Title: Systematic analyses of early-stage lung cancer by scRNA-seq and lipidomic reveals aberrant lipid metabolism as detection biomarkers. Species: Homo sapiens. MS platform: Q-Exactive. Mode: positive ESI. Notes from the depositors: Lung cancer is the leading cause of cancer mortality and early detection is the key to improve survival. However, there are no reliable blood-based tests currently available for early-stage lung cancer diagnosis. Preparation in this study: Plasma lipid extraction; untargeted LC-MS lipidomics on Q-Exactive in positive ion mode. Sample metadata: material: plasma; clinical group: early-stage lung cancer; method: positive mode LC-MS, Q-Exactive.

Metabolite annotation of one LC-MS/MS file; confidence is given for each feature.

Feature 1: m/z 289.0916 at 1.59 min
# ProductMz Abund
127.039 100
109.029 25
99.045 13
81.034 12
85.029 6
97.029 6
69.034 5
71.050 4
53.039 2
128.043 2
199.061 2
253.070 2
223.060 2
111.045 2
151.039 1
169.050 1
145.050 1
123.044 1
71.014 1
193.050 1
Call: The ion is C12H17O8+.
Assigned peaks: 69.034 C4H5O+; 71.050 C4H7O+; 81.034 C5H5O+; 85.029 C4H5O2+; 97.029 C5H5O2+; 99.045 C5H7O2+; 109.029 C6H5O2+; 127.039 C6H7O3+

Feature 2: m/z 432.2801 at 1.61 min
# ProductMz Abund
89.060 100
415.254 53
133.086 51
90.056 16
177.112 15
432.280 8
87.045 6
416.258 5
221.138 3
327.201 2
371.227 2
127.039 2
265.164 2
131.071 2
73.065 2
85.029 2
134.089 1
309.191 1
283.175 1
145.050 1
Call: The ion is C18H42NO10+.
Assigned peaks: 87.045 C4H7O2+; 89.060 C4H9O2+; 133.086 C6H13O3+; 177.112 C8H17O4+; 415.254 C18H39O10+; 432.280 precursor

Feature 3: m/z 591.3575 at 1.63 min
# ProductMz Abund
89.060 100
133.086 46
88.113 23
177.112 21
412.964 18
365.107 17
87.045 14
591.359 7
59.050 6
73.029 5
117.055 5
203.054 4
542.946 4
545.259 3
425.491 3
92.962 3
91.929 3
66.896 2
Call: Best structure, with high confidence: HO-PEG13-OH, OCCOCCOCCOCCOCCOCCOCCOCCOCCOCCOCCOCCOCCO (C26H54O14, [M+H]+). Class: Organooxygen compounds.
Ranked candidates for C26H54O14 [M+H]+: HO-PEG13-OH, OCCOCCOCCOCCOCCOCCOCCOCCOCCOCCOCCOCCOCCO (0.92); none of these (0.08)
Assigned peaks: 59.050 C3H7O+; 73.029 C3H5O2+; 87.045 C4H7O2+; 89.060 C4H9O2+ (*CCOCCO); 117.055 C5H9O3+; 133.086 C6H13O3+ (*CCOCCOCCO); 177.112 C8H17O4+ (*CCOCCOCCOCCO); 591.359 precursor

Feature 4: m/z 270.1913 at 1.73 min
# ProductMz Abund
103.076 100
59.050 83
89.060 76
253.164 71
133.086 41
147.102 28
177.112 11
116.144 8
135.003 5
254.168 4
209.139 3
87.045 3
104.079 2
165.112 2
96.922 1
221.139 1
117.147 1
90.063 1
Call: Best structure, with high confidence: 2,5,8,11,14-Pentaoxahexadecan-16-ol, COCCOCCOCCOCCOCCO (C11H24O6, [M+NH4]+). Class: Organooxygen compounds.
Ranked candidates for C11H24O6 [M+NH4]+: 2,5,8,11,14-Pentaoxahexadecan-16-ol, COCCOCCOCCOCCOCCO (0.93); none of these (0.07)
Assigned peaks: 59.050 C3H7O+; 89.060 C4H9O2+; 103.076 C5H11O2+ (*CCOCCOC); 133.086 C6H13O3+; 147.102 C7H15O3+ (*CCOCCOCCOC); 177.112 C8H17O4+; 253.164 C11H25O6+

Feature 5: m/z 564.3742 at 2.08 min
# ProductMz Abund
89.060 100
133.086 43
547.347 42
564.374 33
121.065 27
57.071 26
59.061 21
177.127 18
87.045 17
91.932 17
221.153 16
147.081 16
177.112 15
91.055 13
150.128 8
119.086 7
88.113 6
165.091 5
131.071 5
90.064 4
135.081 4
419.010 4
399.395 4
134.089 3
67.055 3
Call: Ion C28H54NO10+, likely [M+NH4]+ of C28H50O10; structure open.
Ranked candidates for C28H50O10 [M+NH4]+: CC(C)(C)c1ccc(OCCOCCOCCOCCOCCOCCOCCOCCOCCO)cc1 (in silico) (0.14); none of these (0.86)
Assigned peaks: 57.071 C4H9+; 87.045 C4H7O2+; 89.060 C4H9O2+; 91.055 C7H7+; 119.086 C9H11+; 121.065 C8H9O+; 131.071 C6H11O3+; 133.086 C6H13O3+; 147.081 C10H11O+; 150.128 C10H16N+; 165.091 C10H13O2+; 177.112 C8H17O4+; 177.127 C12H17O+; 221.153 C14H21O2+; 547.347 C28H51O10+; 564.374 precursor

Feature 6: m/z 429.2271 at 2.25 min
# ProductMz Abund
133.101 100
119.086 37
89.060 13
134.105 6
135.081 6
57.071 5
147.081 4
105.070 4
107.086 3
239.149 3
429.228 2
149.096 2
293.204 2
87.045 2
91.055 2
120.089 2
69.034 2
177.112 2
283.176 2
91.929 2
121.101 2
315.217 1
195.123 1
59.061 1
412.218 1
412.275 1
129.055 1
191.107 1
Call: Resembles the [M+H-H2O]+ spectrum of Gelomulide O (CC(=O)OC1CC(OC(C)=O)C2(C)C(CCC34OC3C3=C(C)C(=O)OC3CC42)C1(C)C, m/z 415.2115); the precursor differs by +CH2. That gives C25H33O6+. The scaffold is a hypothesis.
Assigned peaks: 91.055 C7H7+; 105.070 C8H9+; 107.086 C8H11+; 119.086 C9H11+; 121.101 C9H13+; 133.101 C10H13+; 135.081 C9H11O+; 147.081 C10H11O+; 149.096 C10H13O+; 429.228 precursor

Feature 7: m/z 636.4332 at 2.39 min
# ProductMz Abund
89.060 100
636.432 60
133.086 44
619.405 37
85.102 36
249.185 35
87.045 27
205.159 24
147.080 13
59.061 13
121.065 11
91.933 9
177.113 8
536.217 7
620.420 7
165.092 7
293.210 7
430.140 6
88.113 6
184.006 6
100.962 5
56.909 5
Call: The ion is C32H62NO11+. Class: Benzene and substituted derivatives.
Assigned peaks: 85.102 C6H13+; 87.045 C4H7O2+; 89.060 C4H9O2+; 121.065 C8H9O+; 133.086 C6H13O3+; 147.080 C10H11O+; 165.092 C10H13O2+; 177.113 C8H17O4+; 205.159 C14H21O+; 249.185 C16H25O2+; 293.210 C18H29O3+; 619.405 C32H59O11+; 636.432 precursor

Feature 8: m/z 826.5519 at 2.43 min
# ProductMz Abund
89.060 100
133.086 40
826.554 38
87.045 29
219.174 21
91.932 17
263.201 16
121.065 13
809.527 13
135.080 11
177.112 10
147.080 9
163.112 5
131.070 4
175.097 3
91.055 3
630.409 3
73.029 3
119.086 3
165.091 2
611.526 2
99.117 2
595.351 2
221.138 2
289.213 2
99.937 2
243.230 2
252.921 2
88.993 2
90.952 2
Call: Ion C41H80NO15+, likely [M+NH4]+ of C41H76O15; structure open.
Assigned peaks: 87.045 C4H7O2+; 89.060 C4H9O2+; 121.065 C8H9O+; 133.086 C6H13O3+; 135.080 C9H11O+; 147.080 C10H11O+; 163.112 C11H15O+; 177.112 C8H17O4+; 219.174 C15H23O+; 263.201 C17H27O2+; 809.527 C41H77O15+; 826.554 precursor

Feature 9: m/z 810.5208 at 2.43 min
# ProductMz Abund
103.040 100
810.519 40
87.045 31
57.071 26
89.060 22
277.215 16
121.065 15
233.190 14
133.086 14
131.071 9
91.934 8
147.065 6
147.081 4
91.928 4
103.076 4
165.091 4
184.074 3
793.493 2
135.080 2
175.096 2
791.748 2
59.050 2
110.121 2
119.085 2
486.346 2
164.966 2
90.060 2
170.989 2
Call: Ion C40H76NO15+, likely [M+NH4]+ of C40H72O15; structure open. Class: Benzene and substituted derivatives.
Ranked candidates for C40H72O15 [M+NH4]+: CCCCCCCCc1ccc(OCCOCCOCCOCCOCCOCCOCCOCCOCCOCCOCCOCCOCC(=O)O)cc1 (0.18); CC(C)(C)CC(C)(C)c1ccc(OCCOCCOCCOCCOCCOCCOCCOCCOCCOCCOCCOCCOCC(=O)O)cc1 (in silico) (0.16); none of these (0.66)
Assigned peaks: 57.071 C4H9+; 87.045 C4H7O2+; 89.060 C4H9O2+; 103.040 C4H7O3+; 121.065 C8H9O+; 131.071 C6H11O3+; 133.086 C6H13O3+; 147.065 C6H11O4+; 233.190 C16H25O+; 277.215 C18H29O2+; 810.519 precursor

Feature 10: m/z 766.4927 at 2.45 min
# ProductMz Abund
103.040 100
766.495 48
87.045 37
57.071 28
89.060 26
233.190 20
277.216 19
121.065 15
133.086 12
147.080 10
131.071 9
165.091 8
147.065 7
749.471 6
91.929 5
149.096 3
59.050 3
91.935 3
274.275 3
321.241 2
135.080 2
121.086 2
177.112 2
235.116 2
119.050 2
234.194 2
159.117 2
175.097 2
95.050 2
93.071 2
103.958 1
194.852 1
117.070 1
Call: Ion C38H72NO14+, likely [M+NH4]+ of C38H68O14; structure open.
Ranked candidates for C38H68O14 [M+NH4]+: CCCCCCCCc1ccc(OCCOCCOCCOCCOCCOCCOCCOCCOCCOCCOCCOCC(=O)O)cc1 (0.16); CC(C)(C)CC(C)(C)c1ccc(OCCOCCOCCOCCOCCOCCOCCOCCOCCOCCOCCOCC(=O)O)cc1 (in silico) (0.16); none of these (0.68)
Assigned peaks: 57.071 C4H9+; 87.045 C4H7O2+; 89.060 C4H9O2+; 103.040 C4H7O3+; 121.065 C8H9O+; 131.071 C6H11O3+; 133.086 C6H13O3+; 147.065 C6H11O4+; 147.080 C10H11O+; 165.091 C10H13O2+; 233.190 C16H25O+; 277.216 C18H29O2+; 749.471 C38H69O14+; 766.495 precursor

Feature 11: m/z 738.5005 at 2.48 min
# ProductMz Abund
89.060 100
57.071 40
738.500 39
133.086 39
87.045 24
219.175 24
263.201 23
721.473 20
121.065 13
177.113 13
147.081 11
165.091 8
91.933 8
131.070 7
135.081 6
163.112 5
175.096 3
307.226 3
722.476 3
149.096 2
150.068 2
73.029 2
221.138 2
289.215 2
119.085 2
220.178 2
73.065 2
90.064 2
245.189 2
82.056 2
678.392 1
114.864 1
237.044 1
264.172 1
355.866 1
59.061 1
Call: Ion C37H72NO13+, likely [M+NH4]+ of C37H68O13; structure open.
Assigned peaks: 57.071 C4H9+; 87.045 C4H7O2+; 89.060 C4H9O2+; 121.065 C8H9O+; 131.070 C6H11O3+; 133.086 C6H13O3+; 135.081 C9H11O+; 147.081 C10H11O+; 163.112 C11H15O+; 165.091 C10H13O2+; 177.113 C8H17O4+; 219.175 C15H23O+; 263.201 C17H27O2+; 721.473 C37H69O13+; 738.500 precursor

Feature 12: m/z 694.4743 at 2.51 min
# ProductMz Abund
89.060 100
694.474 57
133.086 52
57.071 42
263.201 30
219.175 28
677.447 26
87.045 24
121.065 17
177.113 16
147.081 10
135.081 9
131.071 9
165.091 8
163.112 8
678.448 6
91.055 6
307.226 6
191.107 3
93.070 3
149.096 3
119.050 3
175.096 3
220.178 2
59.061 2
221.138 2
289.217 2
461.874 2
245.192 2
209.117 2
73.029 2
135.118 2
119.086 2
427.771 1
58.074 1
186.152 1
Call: Ion C35H68NO12+, likely [M+NH4]+ of C35H64O12; structure open.
Assigned peaks: 57.071 C4H9+; 87.045 C4H7O2+; 89.060 C4H9O2+; 91.055 C7H7+; 121.065 C8H9O+; 131.071 C6H11O3+; 133.086 C6H13O3+; 135.081 C9H11O+; 147.081 C10H11O+; 163.112 C11H15O+; 165.091 C10H13O2+; 177.113 C8H17O4+; 219.175 C15H23O+; 263.201 C17H27O2+; 307.226 C19H31O3+; 677.447 C35H65O12+; 678.448 C34H64NO12+; 694.474 precursor

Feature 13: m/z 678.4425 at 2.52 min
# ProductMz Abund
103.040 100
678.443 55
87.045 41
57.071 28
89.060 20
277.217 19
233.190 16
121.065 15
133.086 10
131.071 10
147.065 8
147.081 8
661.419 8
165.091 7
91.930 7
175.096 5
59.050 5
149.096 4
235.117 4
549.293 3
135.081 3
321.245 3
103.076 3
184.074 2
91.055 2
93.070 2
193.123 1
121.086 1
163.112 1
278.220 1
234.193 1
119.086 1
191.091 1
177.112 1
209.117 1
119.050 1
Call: Ion C34H64NO12+, likely [M+NH4]+ of C34H60O12; structure open.
Ranked candidates for C34H60O12 [M+NH4]+: CC(C)(C)CC(C)(C)c1ccc(OCCOCCOCCOCCOCCOCCOCCOCCOCCOCC(=O)O)cc1 (in silico) (0.13); CCCCCCCCc1ccc(OCCOCCOCCOCCOCCOCCOCCOCCOCCOCC(=O)O)cc1 (0.09); none of these (0.78)
Assigned peaks: 57.071 C4H9+; 59.050 C3H7O+; 87.045 C4H7O2+; 89.060 C4H9O2+; 103.040 C4H7O3+; 121.065 C8H9O+; 131.071 C6H11O3+; 133.086 C6H13O3+; 147.065 C6H11O4+; 147.081 C10H11O+; 165.091 C10H13O2+; 175.096 C8H15O4+; 233.190 C16H25O+; 277.217 C18H29O2+; 661.419 C34H61O12+; 678.443 precursor

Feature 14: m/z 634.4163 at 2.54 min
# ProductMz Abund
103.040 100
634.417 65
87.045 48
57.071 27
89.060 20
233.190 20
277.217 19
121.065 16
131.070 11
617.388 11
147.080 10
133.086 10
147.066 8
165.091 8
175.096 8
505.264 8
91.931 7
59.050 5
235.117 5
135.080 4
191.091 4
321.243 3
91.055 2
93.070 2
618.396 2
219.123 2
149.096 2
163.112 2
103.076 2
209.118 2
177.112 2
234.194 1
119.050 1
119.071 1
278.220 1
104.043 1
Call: Ion C32H60NO11+, likely [M+NH4]+ of C32H56O11; structure open.
Ranked candidates for C32H56O11 [M+NH4]+: CC(C)(C)CC(C)(C)c1ccc(OCCOCCOCCOCCOCCOCCOCCOCCOCC(=O)O)cc1 (in silico) (0.09); CCCCCCCCc1ccccc1OCCOCCOCCOCCOCCOCCOCCOCCOCC(=O)O (0.06); CCCCCCCCc1ccc(OCCOCCOCCOCCOCCOCCOCCOCCOCC(=O)O)cc1 (0.03); none of these (0.82)
Assigned peaks: 57.071 C4H9+; 59.050 C3H7O+; 87.045 C4H7O2+; 89.060 C4H9O2+; 103.040 C4H7O3+; 121.065 C8H9O+; 131.070 C6H11O3+; 133.086 C6H13O3+; 135.080 C9H11O+; 147.066 C6H11O4+; 147.080 C10H11O+; 165.091 C10H13O2+; 175.096 C8H15O4+; 233.190 C16H25O+; 235.117 C10H19O6+; 277.217 C18H29O2+; 505.264 C24H41O11+; 617.388 C32H57O11+; 634.417 precursor

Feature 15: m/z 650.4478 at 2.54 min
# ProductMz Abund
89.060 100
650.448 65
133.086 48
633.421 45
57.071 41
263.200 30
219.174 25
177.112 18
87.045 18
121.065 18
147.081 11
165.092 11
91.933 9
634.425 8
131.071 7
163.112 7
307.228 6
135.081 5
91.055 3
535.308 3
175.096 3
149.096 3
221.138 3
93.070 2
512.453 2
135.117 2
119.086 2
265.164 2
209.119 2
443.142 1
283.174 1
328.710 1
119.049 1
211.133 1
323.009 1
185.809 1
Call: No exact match. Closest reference: Nonoxynol-9, CCCCCCCCCc1ccc(OCCOCCOCCOCCOCCOCCOCCOCCOCCO)cc1 ([M+NH4]+ 634.4525), shifted by +15.9949 (+O). So [M+NH4]+ of C33H60O11. The link is tentative.
Assigned peaks: 57.071 C4H9+; 87.045 C4H7O2+; 89.060 C4H9O2+; 91.055 C7H7+; 93.070 C7H9+; 119.049 C8H7O+; 119.086 C9H11+; 121.065 C8H9O+; 131.071 C6H11O3+; 133.086 C6H13O3+; 135.081 C9H11O+; 147.081 C10H11O+; 149.096 C10H13O+; 163.112 C11H15O+; 165.092 C10H13O2+; 175.096 C8H15O4+; 177.112 C8H17O4+; 209.119 C12H17O3+; 211.133 C12H19O3+; 221.138 C10H21O5+; 263.200 C17H27O2+; 307.228 C19H31O3+; 633.421 C33H61O11+; 650.448 precursor

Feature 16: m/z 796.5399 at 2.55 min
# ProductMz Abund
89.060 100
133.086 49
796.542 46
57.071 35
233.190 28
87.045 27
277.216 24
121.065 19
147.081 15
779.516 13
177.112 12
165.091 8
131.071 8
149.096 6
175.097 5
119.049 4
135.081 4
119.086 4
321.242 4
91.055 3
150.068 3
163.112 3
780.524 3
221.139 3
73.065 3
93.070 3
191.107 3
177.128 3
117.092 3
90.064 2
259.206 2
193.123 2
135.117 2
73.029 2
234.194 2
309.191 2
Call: Ion C40H78NO14+, likely [M+NH4]+ of C40H74O14; structure open. Class: Benzene and substituted derivatives.
Ranked candidates for C40H74O14 [M+NH4]+: Triton X-100.13, CC(C)(C)CC(C)(C)c1ccc(OCCOCCOCCOCCOCCOCCOCCOCCOCCOCCOCCOCCOCCO)cc1 (0.48); CCCCCCCCc1ccc(OCCOCCOCCOCCOCCOCCOCCOCCOCCOCCOCCOCCOCCO)cc1 (0.15); none of these (0.37)
Assigned peaks: 57.071 C4H9+; 87.045 C4H7O2+; 89.060 C4H9O2+; 119.049 C8H7O+; 121.065 C8H9O+; 131.071 C6H11O3+; 133.086 C6H13O3+; 147.081 C10H11O+; 149.096 C10H13O+; 165.091 C10H13O2+; 175.097 C8H15O4+; 177.112 C8H17O4+; 233.190 C16H25O+; 277.216 C18H29O2+; 779.516 C40H75O14+; 796.542 precursor

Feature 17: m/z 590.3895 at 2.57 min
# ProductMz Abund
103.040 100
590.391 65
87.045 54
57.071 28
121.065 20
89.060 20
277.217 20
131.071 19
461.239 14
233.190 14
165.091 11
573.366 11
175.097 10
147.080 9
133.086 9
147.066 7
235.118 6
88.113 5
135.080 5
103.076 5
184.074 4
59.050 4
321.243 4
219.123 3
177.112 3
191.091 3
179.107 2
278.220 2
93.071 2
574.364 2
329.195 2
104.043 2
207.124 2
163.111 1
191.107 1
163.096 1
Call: Ion C30H56NO10+, likely [M+NH4]+ of C30H52O10; structure open.
Ranked candidates for C30H52O10 [M+NH4]+: CC(C)(C)CC(C)(C)c1ccc(OCCOCCOCCOCCOCCOCCOCCOCC(=O)O)cc1 (in silico) (0.18); CCCCCCCCc1ccc(OCCOCCOCCOCCOCCOCCOCCOCC(=O)O)cc1 (0.07); none of these (0.75)
Assigned peaks: 57.071 C4H9+; 59.050 C3H7O+; 87.045 C4H7O2+; 89.060 C4H9O2+; 103.040 C4H7O3+; 103.076 C5H11O2+; 121.065 C8H9O+; 131.071 C6H11O3+; 133.086 C6H13O3+; 135.080 C9H11O+; 147.066 C6H11O4+; 147.080 C10H11O+; 165.091 C10H13O2+; 175.097 C8H15O4+; 233.190 C16H25O+; 235.118 C10H19O6+; 277.217 C18H29O2+; 461.239 C22H37O10+; 573.366 C30H53O10+; 590.391 precursor

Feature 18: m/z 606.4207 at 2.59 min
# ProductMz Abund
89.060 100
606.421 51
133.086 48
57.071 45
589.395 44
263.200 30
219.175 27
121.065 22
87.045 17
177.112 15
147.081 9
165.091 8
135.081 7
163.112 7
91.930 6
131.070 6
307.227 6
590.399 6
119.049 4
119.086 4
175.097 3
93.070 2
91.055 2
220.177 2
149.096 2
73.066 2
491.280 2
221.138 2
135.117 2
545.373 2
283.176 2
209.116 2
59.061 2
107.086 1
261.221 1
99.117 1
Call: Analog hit: Nonoxynol-9 | CCCCCCCCCc1ccc(OCCOCCOCCOCCOCCOCCOCCOCCOCCO)cc1 | [M+NH4]+ | delta -28.0313 | -C2H4. Ion C31H60NO10+, neutral C31H56O10. The formula is firmer than the structure.
Assigned peaks: 57.071 C4H9+; 87.045 C4H7O2+; 89.060 C4H9O2+; 91.055 C7H7+; 93.070 C7H9+; 119.049 C8H7O+; 119.086 C9H11+; 121.065 C8H9O+; 131.070 C6H11O3+; 133.086 C6H13O3+; 135.081 C9H11O+; 147.081 C10H11O+; 149.096 C10H13O+; 163.112 C11H15O+; 165.091 C10H13O2+; 175.097 C8H15O4+; 177.112 C8H17O4+; 209.116 C12H17O3+; 219.175 C15H23O+; 221.138 C10H21O5+; 263.200 C17H27O2+; 307.227 C19H31O3+; 589.395 C31H57O10+; 606.421 precursor
